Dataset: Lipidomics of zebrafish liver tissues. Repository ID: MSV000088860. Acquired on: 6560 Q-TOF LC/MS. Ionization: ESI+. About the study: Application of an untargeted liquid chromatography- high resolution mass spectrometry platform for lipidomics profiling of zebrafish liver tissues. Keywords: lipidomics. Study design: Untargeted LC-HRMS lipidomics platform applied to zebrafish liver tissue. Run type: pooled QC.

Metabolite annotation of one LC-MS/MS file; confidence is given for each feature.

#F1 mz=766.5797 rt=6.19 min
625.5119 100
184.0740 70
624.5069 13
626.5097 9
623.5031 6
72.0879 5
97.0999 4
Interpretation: Lipid: PC O-36:5 (C44H80NO7P, [M+H]+).
Assigned peaks: 184.0740 C5H15NO4P+

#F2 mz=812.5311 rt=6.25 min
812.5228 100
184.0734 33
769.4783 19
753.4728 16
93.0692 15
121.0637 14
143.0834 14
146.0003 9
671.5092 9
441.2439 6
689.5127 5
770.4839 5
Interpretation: The ion is C45H76NNaO8P+. Another ion of the same compound would help confirm this.
Assigned peaks: 812.5228 C45H76NNaO8P+ precursor; 769.4783 C43H71NaO8P+ (C2H5N lost); 753.4728 C42H69NNaO7P+•; 146.0003 C4H5NO3P+; 121.0637 C8H9O+; 93.0692 C7H9+

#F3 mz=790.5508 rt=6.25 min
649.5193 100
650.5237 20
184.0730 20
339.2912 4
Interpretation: The ion is C45H77NO8P+.
Assigned peaks: 649.5193 C43H69O4+ (C2H8NO4P lost); 184.0730 C5H15NO4P+

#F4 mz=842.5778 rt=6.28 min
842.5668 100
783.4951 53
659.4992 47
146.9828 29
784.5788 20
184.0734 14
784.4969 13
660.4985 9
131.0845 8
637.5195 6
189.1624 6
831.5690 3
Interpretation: Ion C47H82NNaO8P+, likely [M+Na]+ of C47H82NO8P; structure open. Class: Glycerophospholipids.
Assigned peaks: 842.5668 C47H82NNaO8P+ precursor; 783.4951 C44H73NaO8P+ (C3H9N lost); 131.0845 C10H11+

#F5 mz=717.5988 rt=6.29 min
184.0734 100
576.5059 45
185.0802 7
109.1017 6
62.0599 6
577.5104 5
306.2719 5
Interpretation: [M+H]+ of SM 35:1;O2, C40H81N2O6P (rule-based lipid annotation). Only the total of carbons and double bonds is known.
Assigned peaks: 184.0734 C5H15NO4P+; 109.1017 C8H13+; 62.0599 C2H8NO+

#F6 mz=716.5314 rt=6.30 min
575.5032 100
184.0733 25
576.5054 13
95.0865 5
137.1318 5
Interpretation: Level 3: PE 34:2 | C39H74NO8P | [M+H]+.
Assigned peaks: 575.5032 C37H67O4+ (C2H8NO4P lost); 137.1318 C10H17+; 95.0865 C7H11+

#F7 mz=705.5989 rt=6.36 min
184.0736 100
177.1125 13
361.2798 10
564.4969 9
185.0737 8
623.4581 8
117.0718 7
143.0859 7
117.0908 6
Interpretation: Lipid: SM 34:0;O2 (C39H81N2O6P, [M+H]+).
Assigned peaks: 184.0736 C5H15NO4P+; 143.0859 C11H11+; 117.0908 C6H13O2+

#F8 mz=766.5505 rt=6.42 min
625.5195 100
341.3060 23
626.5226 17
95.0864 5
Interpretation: The ion is C43H77NO8P+. Class: Glycerophospholipids.
Assigned peaks: 625.5195 C41H69O4+ (C2H8NO4P lost); 341.3060 C21H41O3+; 95.0864 C7H11+

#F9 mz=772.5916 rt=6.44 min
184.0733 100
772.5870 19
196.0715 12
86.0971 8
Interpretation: The ion is C43H83NO8P+. Class: Glycerophospholipids.
Assigned peaks: 772.5870 C43H83NO8P+ precursor; 196.0715 C10H12O4+•; 184.0733 C5H15NO4P+; 86.0971 C5H12N+

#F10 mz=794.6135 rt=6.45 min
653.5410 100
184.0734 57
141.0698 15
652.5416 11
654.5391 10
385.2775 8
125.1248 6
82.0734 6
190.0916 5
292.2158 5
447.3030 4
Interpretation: Level 3: PC O-38:5 | C46H84NO7P | [M+H]+. Only the total of carbons and double bonds is known.
Assigned peaks: 654.5391 C35H77NO7P+ (C11H8 lost); 652.5416 C39H75NO4P+ (C7H10O3 lost); 447.3030 C27H44O3P+; 184.0734 C5H15NO4P+; 141.0698 C11H9+

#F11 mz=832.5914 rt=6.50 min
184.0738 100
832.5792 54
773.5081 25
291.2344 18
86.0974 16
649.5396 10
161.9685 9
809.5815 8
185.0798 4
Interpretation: Ion C48H83NO8P+, likely [M+H]+ of C48H82NO8P; structure open. Class: Glycerophospholipids.
Assigned peaks: 832.5792 C48H83NO8P+ precursor; 773.5081 C45H74O8P+ (C3H9N lost); 184.0738 C5H15NO4P+; 86.0974 C5H12N+

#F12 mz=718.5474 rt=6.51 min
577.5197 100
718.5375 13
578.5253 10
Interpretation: PE 34:1, C39H76NO8P, [M+H]+; phosphatidylethanolamine by its class-specific fragments. Only the total of carbons and double bonds is known.
Assigned peaks: 718.5375 C39H77NO8P+ precursor; 577.5197 C37H69O4+ (C2H8NO4P lost)

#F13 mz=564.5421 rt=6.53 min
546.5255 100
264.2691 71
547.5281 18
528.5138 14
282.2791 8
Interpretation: [M+H]+ of Cer 18:1;O2/18:1, C36H69NO3 (rule-based lipid annotation). Double-bond positions are not determined.
Assigned peaks: 546.5255 C36H68NO2+ (H2O lost); 528.5138 C36H66NO+ (2 H2O lost); 282.2791 C18H36NO+; 264.2691 C18H34N+

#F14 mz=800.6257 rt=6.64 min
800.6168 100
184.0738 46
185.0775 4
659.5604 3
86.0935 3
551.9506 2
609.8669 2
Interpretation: The ion is C45H87NO8P+. Class: Glycerophospholipids.
Assigned peaks: 800.6168 C45H87NO8P+ precursor; 659.5604 C42H75O5+ (C3H12NO3P lost); 184.0738 C5H15NO4P+

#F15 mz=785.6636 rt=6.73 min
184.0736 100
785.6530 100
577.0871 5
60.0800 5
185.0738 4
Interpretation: Lipid: SM 40:2;O2 (C45H89N2O6P, [M+H]+). Only the total of carbons and double bonds is known.
Assigned peaks: 785.6530 C45H90N2O6P+ precursor; 184.0736 C5H15NO4P+; 60.0800 C3H10N+

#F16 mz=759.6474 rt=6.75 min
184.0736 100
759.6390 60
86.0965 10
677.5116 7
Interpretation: SM 38:1;O2, C43H87N2O6P, [M+H]+; sphingomyelin by its class-specific fragments. Only the total of carbons and double bonds is known.
Assigned peaks: 759.6390 C43H88N2O6P+ precursor; 184.0736 C5H15NO4P+; 86.0965 C5H12N+

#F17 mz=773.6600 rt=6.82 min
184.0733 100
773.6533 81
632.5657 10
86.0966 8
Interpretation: [M+H]+ of SM 39:1;O2, C44H89N2O6P (rule-based lipid annotation). Only the total of carbons and double bonds is known.
Assigned peaks: 773.6533 C44H90N2O6P+ precursor; 184.0733 C5H15NO4P+; 86.0966 C5H12N+

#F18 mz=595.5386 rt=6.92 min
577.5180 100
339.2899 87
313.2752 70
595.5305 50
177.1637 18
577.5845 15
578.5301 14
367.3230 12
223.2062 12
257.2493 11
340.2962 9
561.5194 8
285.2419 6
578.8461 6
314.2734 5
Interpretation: Ion formula probably C37H71O5+.
Assigned peaks: 595.5305 C37H71O5+ precursor; 577.5180 C37H69O4+ (H2O lost); 339.2899 C21H39O3+; 313.2752 C19H37O3+; 285.2419 C17H33O3+; 223.2062 C15H27O+; 177.1637 C13H21+

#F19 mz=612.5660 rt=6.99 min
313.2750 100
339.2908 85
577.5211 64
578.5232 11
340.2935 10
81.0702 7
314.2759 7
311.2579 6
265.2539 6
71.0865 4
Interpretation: Ion C37H74NO5+, likely [M+NH4]+ of C37H70O5; structure open. Class: Glycerolipids.
Assigned peaks: 577.5211 C37H69O4+ (H2O + NH3 lost); 339.2908 C21H39O3+; 313.2750 C19H37O3+; 311.2579 C19H35O3+; 265.2539 C18H33O+; 81.0702 C6H9+; 71.0865 C5H11+

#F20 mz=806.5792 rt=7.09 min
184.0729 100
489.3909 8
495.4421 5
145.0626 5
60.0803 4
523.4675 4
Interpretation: Fragments are those of a phosphatidylcholine. Mass fits PC 38:6, C46H80NO8P, as [M+H]+.
Assigned peaks: 495.4421 C31H59O4+; 489.3909 C31H53O4+; 184.0729 C5H15NO4P+; 60.0803 C3H10N+

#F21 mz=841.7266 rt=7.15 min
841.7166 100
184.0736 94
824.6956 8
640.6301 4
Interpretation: [M+H]+ of SM 44:2;O2, C49H97N2O6P (rule-based lipid annotation). Sum composition; the individual chains are not resolved.
Assigned peaks: 841.7166 C49H98N2O6P+ precursor; 184.0736 C5H15NO4P+

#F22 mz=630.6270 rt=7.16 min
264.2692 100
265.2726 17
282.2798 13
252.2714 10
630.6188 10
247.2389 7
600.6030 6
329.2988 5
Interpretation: Level 3: Cer 18:1;O2/24:1 | C42H81NO3 | [M+H-H2O]+. Double-bond positions are not determined.
Assigned peaks: 630.6188 C42H80NO2+ precursor; 282.2798 C18H36NO+; 264.2692 C18H34N+

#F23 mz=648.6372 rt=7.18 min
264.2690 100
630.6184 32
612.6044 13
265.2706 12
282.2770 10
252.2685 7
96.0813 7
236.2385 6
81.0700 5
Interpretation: ceramide; Cer 18:1;O2/24:1; C42H81NO3; [M+H]+. Double-bond positions are not determined.
Assigned peaks: 630.6184 C42H80NO2+ (H2O lost); 612.6044 C42H78NO+ (2 H2O lost); 282.2770 C18H36NO+; 264.2690 C18H34N+; 252.2685 C17H34N+; 236.2385 C16H30N+; 96.0813 C6H10N+; 81.0700 C6H9+

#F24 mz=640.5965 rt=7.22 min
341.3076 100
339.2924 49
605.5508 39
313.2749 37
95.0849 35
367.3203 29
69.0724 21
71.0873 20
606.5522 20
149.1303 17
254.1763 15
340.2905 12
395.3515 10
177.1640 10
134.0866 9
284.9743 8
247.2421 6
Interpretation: The ion is C39H78NO5+.
Assigned peaks: 605.5508 C39H73O4+ (H2O + NH3 lost); 395.3515 C25H47O3+; 367.3203 C23H43O3+; 341.3076 C24H39N+•; 339.2924 C24H37N+•; 313.2749 C19H37O3+; 254.1763 C14H24NO3+; 247.2421 C18H31+; 177.1640 C13H21+; 95.0849 C7H11+

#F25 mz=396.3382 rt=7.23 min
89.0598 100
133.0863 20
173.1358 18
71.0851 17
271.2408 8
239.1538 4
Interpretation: Ion C20H46NO6+, likely [M+NH4]+ of C20H42O6; structure open. Class: Organooxygen compounds.
Assigned peaks: 133.0863 C6H13O3+; 89.0598 C4H9O2+; 71.0851 C5H11+
Possible structures for C20H42O6 [M+NH4]+ (probability): 2-[2-[2-[2-(2-decoxyethoxy)ethoxy]ethoxy]ethoxy]ethanol, CCCCCCCCCCOCCOCCOCCOCCOCCO, p=14%; CCCCCCCCC(C)OCCOCCOCCOCCOCCO, p=13%; CCCCCCC(C)CCOCCOCCOCCOCCOCCO, p=4%; CCCCCCCC(CC)OCCOCCOCCOCCOCCO, p=3%; something else, p=66%

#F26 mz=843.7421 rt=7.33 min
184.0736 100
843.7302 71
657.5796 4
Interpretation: [M+H]+ of SM 44:1;O2, C49H99N2O6P (rule-based lipid annotation).
Assigned peaks: 843.7302 C49H100N2O6P+ precursor; 184.0736 C5H15NO4P+

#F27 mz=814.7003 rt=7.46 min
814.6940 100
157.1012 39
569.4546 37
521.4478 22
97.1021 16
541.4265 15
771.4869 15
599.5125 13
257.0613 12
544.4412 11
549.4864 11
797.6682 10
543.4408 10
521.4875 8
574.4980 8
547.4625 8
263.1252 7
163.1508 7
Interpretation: The ion is C51H92NO6+.
Assigned peaks: 814.6940 C51H92NO6+ precursor; 797.6682 C51H89O6+ (NH3 lost); 574.4980 C37H66O4+•; 569.4546 C37H61O4+; 549.4864 C35H65O4+; 547.4625 C34H61NO4+•; 543.4408 C35H59O4+; 541.4265 C35H57O4+; 157.1012 C12H13+; 97.1021 C7H13+

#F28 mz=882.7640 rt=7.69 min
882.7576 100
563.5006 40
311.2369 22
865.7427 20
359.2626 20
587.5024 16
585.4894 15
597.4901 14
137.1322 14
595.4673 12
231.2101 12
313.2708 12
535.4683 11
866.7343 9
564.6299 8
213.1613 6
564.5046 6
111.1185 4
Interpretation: The ion is C56H100NO6+. Class: Glycerolipids.
Assigned peaks: 882.7576 C56H100NO6+ precursor; 866.7343 C56H98O6+•; 597.4901 C39H65O4+; 587.5024 C38H67O4+; 585.4894 C38H65O4+; 563.5006 C36H67O4+; 535.4683 C34H63O4+; 359.2626 C26H33N+•; 311.2369 C22H31O+; 231.2101 C17H27+; 137.1322 C10H17+

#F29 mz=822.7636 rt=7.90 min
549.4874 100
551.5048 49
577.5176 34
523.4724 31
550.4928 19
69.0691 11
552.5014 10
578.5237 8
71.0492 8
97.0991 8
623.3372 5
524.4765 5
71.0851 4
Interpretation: triacylglycerol; TG 48:1; C51H96O6; [M+NH4]+. Sum composition; the individual chains are not resolved.
Assigned peaks: 577.5176 C37H69O4+; 552.5014 C34H66NO4+; 551.5048 C35H67O4+; 549.4874 C35H65O4+; 523.4724 C33H63O4+; 71.0851 C5H11+; 71.0492 C4H7O+; 69.0691 C5H9+

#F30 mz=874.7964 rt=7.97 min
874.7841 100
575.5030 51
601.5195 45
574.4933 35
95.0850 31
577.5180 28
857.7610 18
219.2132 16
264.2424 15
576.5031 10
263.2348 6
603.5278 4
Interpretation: Level 3: TG 52:3 | C55H100O6 | [M+NH4]+. Only the total of carbons and double bonds is known.
Assigned peaks: 874.7841 C55H104NO6+ precursor; 857.7610 C55H101O6+ (NH3 lost); 601.5195 C39H69O4+; 577.5180 C37H69O4+; 575.5030 C37H67O4+; 574.4933 C37H66O4+•; 95.0850 C7H11+
